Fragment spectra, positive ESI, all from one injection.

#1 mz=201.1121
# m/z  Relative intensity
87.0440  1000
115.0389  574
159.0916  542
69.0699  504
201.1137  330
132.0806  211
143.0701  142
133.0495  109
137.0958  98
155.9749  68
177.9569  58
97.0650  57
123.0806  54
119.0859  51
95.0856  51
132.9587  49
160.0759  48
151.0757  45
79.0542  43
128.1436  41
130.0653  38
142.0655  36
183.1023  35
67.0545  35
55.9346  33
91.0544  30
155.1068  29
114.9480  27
Composition C10H17O4+; not identified further. Confidence 1.00. Retention 4.3 min.
Peak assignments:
  69.0699 C5H9+
  79.0542 C6H7+
  87.0440 C4H7O2+
  95.0856 C7H11+
  97.0650 C6H9O+
  115.0389 C5H7O3+
  119.0859 C9H11+
  123.0806 C8H11O+
  133.0495 C5H9O4+
  137.0958 C9H13O+
  143.0701 C7H11O3+
  151.0757 C9H11O2+
  201.1137 C10H17O4+ (precursor)
Chance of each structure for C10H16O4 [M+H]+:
  1,7-dioxacyclododecane-2,6-dione, O=C1CCCC(=O)OCCCCCO1 (0.18)
  2,2-diethyl-1,3-dioxocane-4,8-dione, CCC1(CC)OC(=O)CCCC(=O)O1 (0.05)
  not listed (0.77)

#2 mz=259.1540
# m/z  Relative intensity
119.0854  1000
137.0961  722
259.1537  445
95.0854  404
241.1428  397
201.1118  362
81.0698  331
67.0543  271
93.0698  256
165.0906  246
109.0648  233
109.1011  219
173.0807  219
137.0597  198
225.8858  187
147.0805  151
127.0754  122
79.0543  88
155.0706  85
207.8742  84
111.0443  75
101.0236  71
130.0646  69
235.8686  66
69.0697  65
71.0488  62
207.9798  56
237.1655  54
Composition C13H23O5+; not identified further. Another ion of the same compound would help confirm this. Confidence 0.91. Retention 4.3 min.
Peak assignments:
  67.0543 C5H7+
  69.0697 C5H9+
  71.0488 C4H7O+
  79.0543 C6H7+
  81.0698 C6H9+
  93.0698 C7H9+
  95.0854 C7H11+
  101.0236 C4H5O3+
  109.0648 C7H9O+
  109.1011 C8H13+
  111.0443 C6H7O2+
  119.0854 C9H11+
  127.0754 C7H11O2+
  137.0597 C8H9O2+
  137.0961 C9H13O+
  147.0805 C10H11O+
  155.0706 C8H11O3+
  165.0906 C10H13O2+
  173.0807 C8H13O4+
  201.1118 C10H17O4+
  241.1428 C13H21O4+
  259.1537 C13H23O5+ (precursor)

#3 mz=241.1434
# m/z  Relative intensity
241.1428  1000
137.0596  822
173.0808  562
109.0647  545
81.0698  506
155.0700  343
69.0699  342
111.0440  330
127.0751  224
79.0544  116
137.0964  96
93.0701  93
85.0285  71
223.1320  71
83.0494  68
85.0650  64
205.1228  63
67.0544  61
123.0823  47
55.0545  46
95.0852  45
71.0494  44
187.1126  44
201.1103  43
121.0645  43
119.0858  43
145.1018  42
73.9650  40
Composition C13H21O4+; not identified further. Confidence 0.99. Retention 4.4 min.
Peak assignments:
  55.0545 C4H7+
  67.0544 C5H7+
  69.0699 C5H9+
  71.0494 C4H7O+
  79.0544 C6H7+
  81.0698 C6H9+
  83.0494 C5H7O+
  85.0285 C4H5O2+
  85.0650 C5H9O+
  93.0701 C7H9+
  95.0852 C7H11+
  109.0647 C7H9O+
  111.0440 C6H7O2+
  119.0858 C9H11+
  121.0645 C8H9O+
  127.0751 C7H11O2+
  137.0596 C8H9O2+
  137.0964 C9H13O+
  145.1018 C11H13+
  155.0700 C8H11O3+
  173.0808 C8H13O4+
  205.1228 C13H17O2+
  223.1320 C13H19O3+
  241.1428 C13H21O4+ (precursor)

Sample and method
Sample origin: Mus musculus
Mass spectrometer: Q Exactive
Preparation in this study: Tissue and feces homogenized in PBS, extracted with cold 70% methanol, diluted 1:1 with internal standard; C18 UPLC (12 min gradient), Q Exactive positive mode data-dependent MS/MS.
Material: blood serum
Extract: 70% methanol
Data set: BAAT knockout mouse metabolome
Accession: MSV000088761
